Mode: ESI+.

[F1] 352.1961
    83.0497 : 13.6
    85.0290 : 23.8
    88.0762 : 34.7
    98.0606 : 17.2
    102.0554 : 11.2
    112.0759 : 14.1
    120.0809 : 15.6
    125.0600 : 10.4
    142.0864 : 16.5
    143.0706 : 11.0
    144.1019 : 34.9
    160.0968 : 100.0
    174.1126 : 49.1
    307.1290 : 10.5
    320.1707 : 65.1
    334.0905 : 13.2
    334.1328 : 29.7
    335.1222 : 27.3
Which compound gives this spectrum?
Ion C15H30NO8+, likely [M+H]+ of C15H29NO8; structure open. Likely class: Organooxygen compounds. Eluted at 142 s.
Fragment ions: 320.1707: C14H26NO7+ loss of CH4O | 174.1126: C8H16NO3+ | 160.0968: C7H14NO3+ | 144.1019: C7H14NO2+ | 143.0706: C7H11O3+ | 142.0864: C7H12NO2+ | 125.0600: C7H9O2+ | 120.0809: C8H10N+ | 112.0759: C6H10NO+ | 102.0554: C4H8NO2+ | 98.0606: C5H8NO+ | 88.0762: C4H10NO+ | 85.0290: C4H5O2+ | 83.0497: C5H7O+

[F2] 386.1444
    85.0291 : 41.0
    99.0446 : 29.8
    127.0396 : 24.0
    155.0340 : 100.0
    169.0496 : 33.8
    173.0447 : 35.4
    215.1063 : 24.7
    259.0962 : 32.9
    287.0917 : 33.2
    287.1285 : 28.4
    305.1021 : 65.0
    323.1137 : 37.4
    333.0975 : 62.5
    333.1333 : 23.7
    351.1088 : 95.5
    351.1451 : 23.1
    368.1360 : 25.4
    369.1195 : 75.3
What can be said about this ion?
Ion formula C17H24NO9+; adduct and structure open. Eluted at 142 s.
Fragment ions: 369.1195: C17H21O9+ loss of NH3 | 351.1088: C17H19O8+ loss of H2O + NH3 | 333.0975: C17H17O7+ loss of 2 H2O + NH3 | 323.1137: C16H19O7+ loss of CH5NO2 | 305.1021: C16H17O6+ loss of CH7NO3 | 287.0917: C16H15O5+ loss of CH9NO4 | 259.0962: C15H15O4+ | 215.1063: C14H15O2+ | 173.0447: C7H9O5+ | 169.0496: C8H9O4+ | 155.0340: C7H7O4+ | 127.0396: C6H7O3+ | 99.0446: C5H7O2+ | 85.0291: C4H5O2+

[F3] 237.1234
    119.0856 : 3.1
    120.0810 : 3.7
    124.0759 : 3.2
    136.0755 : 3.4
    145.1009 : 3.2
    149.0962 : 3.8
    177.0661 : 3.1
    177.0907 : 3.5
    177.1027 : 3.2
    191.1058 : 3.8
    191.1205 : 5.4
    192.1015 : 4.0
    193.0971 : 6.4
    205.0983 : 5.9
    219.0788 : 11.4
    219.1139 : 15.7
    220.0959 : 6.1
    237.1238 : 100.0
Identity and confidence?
Ion formula C12H17N2O3+; adduct and structure open. Eluted at 142 s.
Fragment ions: 237.1238: C12H17N2O3+ (precursor) | 219.1139: C12H15N2O2+ loss of H2O | 205.0983: C11H13N2O2+ loss of CH4O | 193.0971: C10H13N2O2+ loss of C2H4O | 192.1015: C11H14NO2+ loss of CH3NO | 177.1027: C10H13N2O+ loss of C2H4O2 | 177.0907: C11H13O2+ loss of CH4N2O | 177.0661: C9H9N2O2+ loss of C3H8O | 149.0962: C10H13O+ loss of C2H4N2O2 | 145.1009: C11H13+ loss of CH4N2O3 | 136.0755: C8H10NO+ | 124.0759: C7H10NO+ | 120.0810: C8H10N+ | 119.0856: C9H11+

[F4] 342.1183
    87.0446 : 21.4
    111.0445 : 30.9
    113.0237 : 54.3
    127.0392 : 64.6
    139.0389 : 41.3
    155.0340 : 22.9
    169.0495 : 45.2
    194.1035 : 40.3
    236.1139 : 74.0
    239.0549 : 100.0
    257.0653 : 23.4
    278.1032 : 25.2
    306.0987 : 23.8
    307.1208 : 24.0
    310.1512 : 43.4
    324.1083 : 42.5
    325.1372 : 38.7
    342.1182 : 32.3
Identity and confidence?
Ion formula C15H20NO8+; adduct and structure open. Eluted at 144 s.
Fragment ions: 342.1182: C15H20NO8+ (precursor) | 324.1083: C15H18NO7+ loss of H2O | 306.0987: C15H16NO6+ loss of 2 H2O | 278.1032: C14H16NO5+ loss of CH2O2 + H2O | 257.0653: C11H13O7+ loss of C4H7NO | 239.0549: C11H11O6+ | 194.1035: C7H16NO5+ | 169.0495: C8H9O4+ | 155.0340: C7H7O4+ | 139.0389: C7H7O3+ | 127.0392: C6H7O3+ | 113.0237: C5H5O3+ | 111.0445: C6H7O2+ | 87.0446: C4H7O2+

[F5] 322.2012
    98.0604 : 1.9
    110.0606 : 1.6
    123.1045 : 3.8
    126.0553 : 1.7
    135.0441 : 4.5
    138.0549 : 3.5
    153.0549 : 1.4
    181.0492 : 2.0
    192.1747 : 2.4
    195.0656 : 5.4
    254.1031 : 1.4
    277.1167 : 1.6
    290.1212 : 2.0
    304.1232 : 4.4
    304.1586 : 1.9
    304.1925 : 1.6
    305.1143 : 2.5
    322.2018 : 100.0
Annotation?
Ion formula C18H28NO4+; adduct and structure open. Eluted at 145 s.
Fragment ions: 322.2018: C18H28NO4+ (precursor) | 195.0656: C10H11O4+ | 192.1747: C13H22N+ | 181.0492: C9H9O4+ | 153.0549: C8H9O3+ | 138.0549: C7H8NO2+ | 135.0441: C8H7O2+ | 126.0553: C6H8NO2+ | 110.0606: C6H8NO+ | 98.0604: C5H8NO+

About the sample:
Source given for the study: environmental samples
Instrument: Q Exactive
Preparation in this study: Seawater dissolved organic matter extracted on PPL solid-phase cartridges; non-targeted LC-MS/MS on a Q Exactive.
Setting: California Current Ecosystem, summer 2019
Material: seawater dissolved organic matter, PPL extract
Extract: PPL solid-phase extraction
Dataset: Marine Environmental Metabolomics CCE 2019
